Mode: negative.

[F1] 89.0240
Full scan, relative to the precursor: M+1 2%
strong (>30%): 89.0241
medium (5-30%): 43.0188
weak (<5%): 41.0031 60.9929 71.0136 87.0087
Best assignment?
Composition C3H5O3-; not identified further. (p = 1.00). Eluted at 5.4 min. CE 30.
Peaks:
  41.0031 C2HO- (loss of CH4O2)
  43.0188 C2H3O- (loss of CH2O2)
  60.9929 CHO3- (loss of C2H4)
  71.0136 C3H3O2- (loss of H2O)
  89.0241 C3H5O3- precursor

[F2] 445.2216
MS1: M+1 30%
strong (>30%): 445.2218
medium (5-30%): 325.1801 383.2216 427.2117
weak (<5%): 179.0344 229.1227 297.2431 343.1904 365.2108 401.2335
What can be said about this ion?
Likely formula C25H34O7 ([M-H]-, ion C25H33O7-). (p = 0.95). Eluted at 5.3 min. CE 30.
Peaks:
  179.0344 C9H7O4-
  229.1227 C15H17O2-
  325.1801 C21H25O3- (loss of C4H8O4)
  343.1904 C21H27O4- (loss of C4H6O3)
  365.2108 C24H29O3- (loss of CH4O4)
  383.2216 C24H31O4- (loss of CH2O3)
  427.2117 C25H31O6- (loss of H2O)
  445.2218 C25H33O7- precursor

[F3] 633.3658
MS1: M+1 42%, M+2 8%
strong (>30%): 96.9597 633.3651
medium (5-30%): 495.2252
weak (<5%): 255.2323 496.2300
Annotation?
Not annotated. Eluted at 5.3 min. CE 30.

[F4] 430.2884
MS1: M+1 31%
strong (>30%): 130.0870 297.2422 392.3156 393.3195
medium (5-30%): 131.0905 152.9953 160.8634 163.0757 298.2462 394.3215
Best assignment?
Unassigned. Eluted at 5.3 min. CE 30.

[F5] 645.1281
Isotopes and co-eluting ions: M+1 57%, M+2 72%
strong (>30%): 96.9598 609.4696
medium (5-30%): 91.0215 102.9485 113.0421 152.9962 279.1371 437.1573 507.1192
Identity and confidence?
No confident match or formula. Eluted at 5.3 min. CE 30.

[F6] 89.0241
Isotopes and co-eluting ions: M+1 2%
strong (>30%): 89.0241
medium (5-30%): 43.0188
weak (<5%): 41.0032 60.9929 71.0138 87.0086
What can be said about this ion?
Composition C3H5O3-; not identified further. (p = 1.00). Eluted at 5.5 min. CE 30.
Peaks:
  41.0032 C2HO- (loss of CH4O2)
  43.0188 C2H3O- (loss of CH2O2)
  60.9929 CHO3- (loss of C2H4)
  71.0138 C3H3O2- (loss of H2O)
  89.0241 C3H5O3- precursor

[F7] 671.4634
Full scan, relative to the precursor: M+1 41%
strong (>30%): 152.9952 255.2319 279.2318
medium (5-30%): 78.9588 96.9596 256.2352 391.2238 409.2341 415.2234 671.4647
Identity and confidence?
Head-group and chain ions give phosphatidic acid: PA 16:0_18:2, C37H69O8P, [M-H]-. Eluted at 5.5 min. CE 30.
Peaks:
  78.9588 O3P-
  152.9952 C3H6O5P-
  255.2319 C16H31O2-
  279.2318 C18H31O2-
  391.2238 C19H36O6P-
  409.2341 C19H38O7P-
  415.2234 C21H36O6P-
  671.4647 C37H68O8P- precursor

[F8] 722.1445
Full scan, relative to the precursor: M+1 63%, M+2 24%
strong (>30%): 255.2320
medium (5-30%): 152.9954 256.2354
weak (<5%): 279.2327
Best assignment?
No annotation. Eluted at 5.5 min. CE 30.

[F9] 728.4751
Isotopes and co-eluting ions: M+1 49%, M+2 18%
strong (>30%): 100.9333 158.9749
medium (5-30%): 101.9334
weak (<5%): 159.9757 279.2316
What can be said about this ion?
Not annotated. Eluted at 5.5 min. CE 30.

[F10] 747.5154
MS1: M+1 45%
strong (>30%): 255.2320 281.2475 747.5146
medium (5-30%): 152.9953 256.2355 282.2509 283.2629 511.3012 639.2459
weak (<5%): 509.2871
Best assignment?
[M-H]- of PG 16:0_18:1, C40H77O10P (rule-based lipid annotation). Eluted at 5.5 min. CE 30.
Peaks:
  152.9953 C3H6O5P-
  255.2320 C16H31O2-
  281.2475 C18H33O2-
  283.2629 C18H35O2-
  509.2871 C24H46O9P-
  511.3012 C24H48O9P-
  747.5146 C40H76O10P- precursor

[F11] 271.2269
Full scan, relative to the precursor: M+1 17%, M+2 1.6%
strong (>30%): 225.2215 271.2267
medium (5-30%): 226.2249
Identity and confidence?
Composition C16H31O3-; not identified further. Class: Fatty Acyls. (p = 1.00). Eluted at 5.3 min. CE 30.
Peaks:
  225.2215 C15H29O- (loss of CH2O2)
  271.2267 C16H31O3- precursor

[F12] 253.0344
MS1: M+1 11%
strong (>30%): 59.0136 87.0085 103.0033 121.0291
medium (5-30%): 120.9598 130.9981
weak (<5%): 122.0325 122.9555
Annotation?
Composition C11H9O7-; not identified further. Class: Benzene and substituted derivatives. (p = 1.00). Eluted at 5.4 min. CE 30.
Peaks:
  59.0136 C2H3O2- (loss of C9H6O5)
  87.0085 C3H3O3- (loss of C8H6O4)
  103.0033 C3H3O4- (loss of C8H6O3)
  121.0291 C7H5O2- (loss of C4H4O5)
  130.9981 C4H3O5- (loss of C7H6O2)

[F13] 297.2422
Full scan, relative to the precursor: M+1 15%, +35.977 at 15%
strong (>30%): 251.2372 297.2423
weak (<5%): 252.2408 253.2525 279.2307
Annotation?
Composition C18H33O3-; not identified further. (p = 1.00). Eluted at 5.4 min. CE 30.
Peaks:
  251.2372 C17H31O- (loss of CH2O2)
  253.2525 C17H33O- (loss of CO2)
  297.2423 C18H33O3- precursor

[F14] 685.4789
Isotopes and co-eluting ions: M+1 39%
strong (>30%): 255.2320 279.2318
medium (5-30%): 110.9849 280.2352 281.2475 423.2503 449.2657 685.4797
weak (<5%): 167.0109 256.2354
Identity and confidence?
Likely formula C38H71O8P ([M-H]-, ion C38H70O8P-). Class: Glycerophospholipids. (p = 1.00). Eluted at 5.4 min. CE 30.
Chance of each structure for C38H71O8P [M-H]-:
  CCCCCC=CCC=CCCCCCCCC(=O)OCC(COP(=O)(O)OC)OC(=O)CCCCCCCCCCCCCCC (in silico), p=0.13
  CCCCCCC=CCCCCCCCC(=O)OCC(COP(=O)(O)OC)OC(=O)CCCCCCCC=CCCCCCCCC, p=0.11
  CCCCCCCC=CCCCCCCCC(=O)OCC(COP(=O)(O)OC)OC(=O)CCCCCCCC=CCCCCCCC, p=0.04
  not listed, p=0.72
Peaks:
  110.9849 CH4O4P-
  167.0109 C4H8O5P-
  255.2320 C16H31O2-
  279.2318 C18H31O2-
  281.2475 C18H33O2-
  423.2503 C20H40O7P-
  449.2657 C22H42O7P-
  685.4797 C38H70O8P- precursor

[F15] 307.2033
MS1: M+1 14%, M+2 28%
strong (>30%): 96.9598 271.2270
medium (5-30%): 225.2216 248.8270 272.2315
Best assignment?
Likely formula C16H32O3 ([M+Cl]-, ion C16H32ClO3-). (p = 0.96). Eluted at 5.5 min. CE 30.
Chance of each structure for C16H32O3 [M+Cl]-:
  16-hydroxypalmitic acid, O=C(O)CCCCCCCCCCCCCCCO, p=0.22
  hydroxyhexadecanoate, CCCCCCCCCCCCCCC(O)C(=O)O, p=0.14
  7-hydroxyhexadecanoic acid, CCCCCCCCCC(O)CCCCCC(=O)O, p=0.08
  9-hydroxyhexadecanoic acid, CCCCCCCC(O)CCCCCCCC(=O)O, p=0.07
  not listed, p=0.49
Peaks:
  225.2216 C15H29O- (loss of CH3ClO2)
  271.2270 C16H31O3- (loss of HCl)

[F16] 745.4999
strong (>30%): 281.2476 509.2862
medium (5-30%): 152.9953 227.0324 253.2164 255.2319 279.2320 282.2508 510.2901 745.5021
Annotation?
Composition C40H74O10P-; not identified further. Class: Glycerophospholipids. (p = 1.00). Eluted at 5.4 min. CE 30.
Peaks:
  152.9953 C3H6O5P-
  227.0324 C6H12O7P-
  253.2164 C16H29O2-
  255.2319 C16H31O2-
  279.2320 C18H31O2-
  281.2476 C18H33O2-
  509.2862 C24H46O9P-
  745.5021 C40H74O10P- precursor

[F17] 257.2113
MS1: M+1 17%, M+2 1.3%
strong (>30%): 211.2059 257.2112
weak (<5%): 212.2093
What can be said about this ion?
Composition C15H29O3-; not identified further. Class: Fatty Acyls. (p = 1.00). Eluted at 5.3 min. CE 30.
Peaks:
  211.2059 C14H27O- (loss of CH2O2)
  257.2112 C15H29O3- precursor

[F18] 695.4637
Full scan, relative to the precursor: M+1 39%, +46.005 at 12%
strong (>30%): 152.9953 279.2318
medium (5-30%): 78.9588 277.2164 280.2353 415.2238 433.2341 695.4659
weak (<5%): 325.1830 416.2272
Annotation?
phosphatidic acid; PA 18:2_18:2; C39H69O8P; [M-H]-. Eluted at 5.4 min. CE 30.
Peaks:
  78.9588 O3P-
  152.9953 C3H6O5P-
  277.2164 C18H29O2-
  279.2318 C18H31O2-
  415.2238 C21H36O6P-
  433.2341 C21H38O7P-
  695.4659 C39H68O8P- precursor

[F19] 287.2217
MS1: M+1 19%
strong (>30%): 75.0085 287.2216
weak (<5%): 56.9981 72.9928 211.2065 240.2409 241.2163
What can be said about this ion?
Composition C16H31O4-; not identified further. Class: Fatty Acyls. Possibly formed in the source. (p = 1.00). Eluted at 5.5 min. CE 30.
Peaks:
  56.9981 C2HO2-
  72.9928 C2HO3-
  75.0085 C2H3O3-
  241.2163 C15H29O2- (loss of CH2O2)
  287.2216 C16H31O4- precursor

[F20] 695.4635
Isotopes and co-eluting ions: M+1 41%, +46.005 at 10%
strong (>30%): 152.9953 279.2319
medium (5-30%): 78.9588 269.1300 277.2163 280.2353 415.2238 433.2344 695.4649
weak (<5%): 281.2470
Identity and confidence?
Fragments are those of a phosphatidic acid. Mass fits PA 18:2_18:2, C39H69O8P, as [M-H]-. Eluted at 5.3 min. CE 30.
Peaks:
  78.9588 O3P-
  152.9953 C3H6O5P-
  269.1300 C14H22O3P-
  277.2163 C18H29O2-
  279.2319 C18H31O2-
  415.2238 C21H36O6P-
  433.2344 C21H38O7P-
  695.4649 C39H68O8P- precursor

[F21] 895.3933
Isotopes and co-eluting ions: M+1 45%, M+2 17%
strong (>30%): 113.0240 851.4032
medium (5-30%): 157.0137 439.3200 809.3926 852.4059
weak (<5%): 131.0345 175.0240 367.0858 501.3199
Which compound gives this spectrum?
Likely formula C44H64O19 ([M-H]-, ion C44H63O19-). (p = 0.94). Eluted at 5.4 min. CE 30.
Peaks:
  113.0240 C5H5O3-
  157.0137 C6H5O5-
  175.0240 C6H7O6-
  439.3200 C29H43O3-
  501.3199 C30H45O6-
  809.3926 C41H61O16- (loss of C3H2O3)
  851.4032 C43H63O17- (loss of CO2)

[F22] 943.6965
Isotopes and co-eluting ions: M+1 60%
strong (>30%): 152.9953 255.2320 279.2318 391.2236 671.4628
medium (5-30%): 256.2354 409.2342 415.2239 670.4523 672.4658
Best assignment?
Unknown. Eluted at 5.4 min. CE 30.

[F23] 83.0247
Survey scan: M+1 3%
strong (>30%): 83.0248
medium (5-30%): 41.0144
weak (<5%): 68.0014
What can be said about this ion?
Likely formula C3H4N2O ([M-H]-, ion C3H3N2O-). (p = 0.98). Eluted at 5.5 min. CE 30.
Chance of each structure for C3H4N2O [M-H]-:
  N-cyanoacetamide, CC(=O)NC#N, p=0.43
  not listed, p=0.57
Peaks:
  68.0014 C2N2O-•
  83.0248 C3H3N2O- precursor

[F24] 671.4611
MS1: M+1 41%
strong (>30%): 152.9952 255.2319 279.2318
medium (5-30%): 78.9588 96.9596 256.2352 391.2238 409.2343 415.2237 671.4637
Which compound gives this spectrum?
[M-H]- of PA 16:0_18:2, C37H69O8P (rule-based lipid annotation). Possibly an in-source product of F22. Eluted at 5.4 min. CE 30.
Peaks:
  78.9588 O3P-
  152.9952 C3H6O5P-
  255.2319 C16H31O2-
  279.2318 C18H31O2-
  391.2238 C19H36O6P-
  409.2343 C19H38O7P-
  415.2237 C21H36O6P-
  671.4637 C37H68O8P- precursor

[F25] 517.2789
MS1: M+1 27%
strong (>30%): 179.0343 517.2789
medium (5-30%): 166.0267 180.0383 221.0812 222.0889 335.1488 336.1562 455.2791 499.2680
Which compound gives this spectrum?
Likely formula C29H42O8 ([M-H]-, ion C29H41O8-). (p = 0.93). Eluted at 5.5 min. CE 30.
Peaks:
  179.0343 C9H7O4-
  221.0812 C12H13O4-
  222.0889 C12H14O4-•
  335.1488 C18H23O6- (loss of C11H18O2)
  336.1562 C18H24O6-•
  455.2791 C28H39O5- (loss of CH2O3)
  499.2680 C29H39O7- (loss of H2O)
  517.2789 C29H41O8- precursor

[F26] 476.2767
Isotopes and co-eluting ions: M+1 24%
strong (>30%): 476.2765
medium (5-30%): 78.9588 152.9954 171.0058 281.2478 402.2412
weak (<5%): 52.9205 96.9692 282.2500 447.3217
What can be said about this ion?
Composition C23H43NO7P-; not identified further. (p = 0.97). Eluted at 5.4 min. CE 30.
Peaks:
  78.9588 O3P-
  96.9692 H2O4P-
  152.9954 C3H6O5P-
  171.0058 C3H8O6P-
  281.2478 C18H33O2- (loss of C5H10NO5P)
  402.2412 C20H37NO5P- (loss of C3H6O2)
  476.2765 C23H43NO7P- precursor

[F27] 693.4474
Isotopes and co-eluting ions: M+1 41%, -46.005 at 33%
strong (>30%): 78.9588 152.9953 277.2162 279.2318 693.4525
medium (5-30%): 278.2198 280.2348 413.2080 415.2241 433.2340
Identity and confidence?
Fragments are those of a phosphatidic acid. Mass fits PA 18:2_18:3, C39H67O8P, as [M-H]-. Eluted at 5.5 min. CE 30.
Peaks:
  78.9588 O3P-
  152.9953 C3H6O5P-
  277.2162 C18H29O2-
  279.2318 C18H31O2-
  413.2080 C21H34O6P-
  415.2241 C21H36O6P-
  433.2340 C21H38O7P-
  693.4525 C39H66O8P- precursor

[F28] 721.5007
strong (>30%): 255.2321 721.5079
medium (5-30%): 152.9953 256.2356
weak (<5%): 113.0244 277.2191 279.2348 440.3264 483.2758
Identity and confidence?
Lipid PG 16:0_16:0 (C38H75O10P, [M-H]-), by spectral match. Branching and the place of the chain on the backbone are not determined. Belongs to phosphatidylglycerol (or its isomer BMP). Eluted at 5.5 min. CE 30.
Peaks:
  152.9953 C3H6O5P-
  255.2321 C16H31O2-
  721.5079 C38H74O10P- precursor

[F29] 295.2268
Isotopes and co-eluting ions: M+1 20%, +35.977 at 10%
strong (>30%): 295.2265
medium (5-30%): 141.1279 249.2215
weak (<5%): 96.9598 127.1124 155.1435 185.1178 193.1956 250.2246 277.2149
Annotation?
Lipid FA 18:2;O (C18H32O3, [M-H]-), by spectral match. The places of the oxygens and of any double bond are not determined. Eluted at 5.3 min. CE 30.
Peaks:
  127.1124 C8H15O- (loss of C10H16O2)
  141.1279 C9H17O- (loss of C9H14O2)
  155.1435 C10H19O- (loss of C8H12O2)
  249.2215 C17H29O- (loss of CH2O2)
  295.2265 C18H31O3- precursor

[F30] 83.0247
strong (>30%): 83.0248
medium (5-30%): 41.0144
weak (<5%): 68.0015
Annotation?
Likely formula C3H4N2O ([M-H]-, ion C3H3N2O-). (p = 0.98). Eluted at 5.3 min. CE 30.
Chance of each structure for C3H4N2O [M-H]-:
  N-cyanoacetamide, CC(=O)NC#N, p=0.43
  not listed, p=0.57
Peaks:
  68.0015 C2N2O-•
  83.0248 C3H3N2O- precursor

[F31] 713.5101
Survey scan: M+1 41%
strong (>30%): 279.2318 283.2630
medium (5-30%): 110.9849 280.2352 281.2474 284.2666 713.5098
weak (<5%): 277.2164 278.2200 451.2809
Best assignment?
[M-H]- of *OCC(COP(=O)(O)OC)O* with * = 2 chains, 36:2 in total, C40H75O8P; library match, given at the level the spectrum supports. Eluted at 5.4 min. CE 30.
Peaks:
  110.9849 CH4O4P-
  279.2318 C18H31O2-
  281.2474 C18H33O2-
  283.2630 C18H35O2-
  713.5098 C40H74O8P- precursor

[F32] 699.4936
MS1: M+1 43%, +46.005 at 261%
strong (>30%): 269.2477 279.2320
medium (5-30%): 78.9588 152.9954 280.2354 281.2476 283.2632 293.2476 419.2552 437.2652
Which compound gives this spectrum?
PA 36:2, C39H73O8P, [M-H]-; phosphatidic acid by its class-specific fragments. Only the total of carbons and double bonds is known. Eluted at 5.4 min. CE 30.
Peaks:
  78.9588 O3P-
  152.9954 C3H6O5P-
  269.2477 C17H33O2-
  279.2320 C18H31O2-
  281.2476 C18H33O2-
  283.2632 C18H35O2-
  293.2476 C19H33O2-
  419.2552 C21H40O6P-
  437.2652 C21H42O7P-

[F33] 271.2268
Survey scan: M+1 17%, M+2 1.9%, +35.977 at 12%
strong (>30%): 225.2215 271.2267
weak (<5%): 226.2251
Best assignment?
Composition C16H31O3-; not identified further. Class: Fatty Acyls. (p = 1.00). Eluted at 5.5 min. CE 30.
Peaks:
  225.2215 C15H29O- (loss of CH2O2)
  271.2267 C16H31O3- precursor

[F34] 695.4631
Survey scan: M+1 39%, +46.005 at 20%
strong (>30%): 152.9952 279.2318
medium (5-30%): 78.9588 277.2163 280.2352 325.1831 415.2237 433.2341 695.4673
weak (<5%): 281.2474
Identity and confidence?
Lipid: PA 18:2_18:2 (C39H69O8P, [M-H]-). Chain lengths come from the fragments; sn-positions and double-bond positions are open. Eluted at 5.5 min. CE 30.
Peaks:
  78.9588 O3P-
  152.9952 C3H6O5P-
  277.2163 C18H29O2-
  279.2318 C18H31O2-
  281.2474 C18H33O2-
  415.2237 C21H36O6P-
  433.2341 C21H38O7P-
  695.4673 C39H68O8P- precursor

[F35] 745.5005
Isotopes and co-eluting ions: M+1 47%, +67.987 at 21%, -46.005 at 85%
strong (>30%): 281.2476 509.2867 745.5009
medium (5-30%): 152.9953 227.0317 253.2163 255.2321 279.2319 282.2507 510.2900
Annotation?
Fragments are those of a phosphatidylglycerol (or its isomer BMP). Mass fits PG 34:2, C40H75O10P, as [M-H]-. Eluted at 5.3 min. CE 30.
Peaks:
  152.9953 C3H6O5P-
  227.0317 C6H12O7P-
  253.2163 C16H29O2-
  255.2321 C16H31O2-
  279.2319 C18H31O2-
  281.2476 C18H33O2-
  509.2867 C24H46O9P-
  745.5009 C40H74O10P- precursor

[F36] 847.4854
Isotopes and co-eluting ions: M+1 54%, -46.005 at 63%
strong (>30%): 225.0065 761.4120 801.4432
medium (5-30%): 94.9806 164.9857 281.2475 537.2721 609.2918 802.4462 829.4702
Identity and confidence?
Not annotated. Eluted at 5.5 min. CE 30.

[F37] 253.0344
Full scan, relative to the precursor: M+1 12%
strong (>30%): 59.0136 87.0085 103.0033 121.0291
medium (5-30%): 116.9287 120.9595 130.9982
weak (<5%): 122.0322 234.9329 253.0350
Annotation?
Composition C11H9O7-; not identified further. Class: Benzene and substituted derivatives. (p = 1.00). Eluted at 5.5 min. CE 30.
Peaks:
  59.0136 C2H3O2- (loss of C9H6O5)
  87.0085 C3H3O3- (loss of C8H6O4)
  103.0033 C3H3O4- (loss of C8H6O3)
  121.0291 C7H5O2- (loss of C4H4O5)
  130.9982 C4H3O5- (loss of C7H6O2)
  253.0350 C11H9O7- precursor

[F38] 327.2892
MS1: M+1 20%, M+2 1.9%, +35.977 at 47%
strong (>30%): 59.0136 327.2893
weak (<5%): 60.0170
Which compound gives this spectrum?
Composition C20H39O3-; not identified further. Class: Fatty Acyls. (p = 1.00). Eluted at 5.4 min. CE 30.
Peaks:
  59.0136 C2H3O2-
  327.2893 C20H39O3- precursor

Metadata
Organism or sample type: Medicago sativa (alfalfa silage)
MS platform: Thermo Orbitrap Exploris 120
Preparation in this study: Freeze-dried silage extracted with methanol:acetonitrile:water (2:2:1) with internal standards, sonicated. Kinetex C18 UPLC, Orbitrap Exploris 120, positive and negative ESI, data-dependent MS/MS.
Treatment: Lactiplantibacillus plantarum BX62 inoculation
Material: alfalfa silage
Method: negative mode
Run details: chromatography: Reversed phase; Phenomenex Kinetex HILIC (50 x 2.1 mm, 2.6 μm); factor: BX62 inoculation
Project: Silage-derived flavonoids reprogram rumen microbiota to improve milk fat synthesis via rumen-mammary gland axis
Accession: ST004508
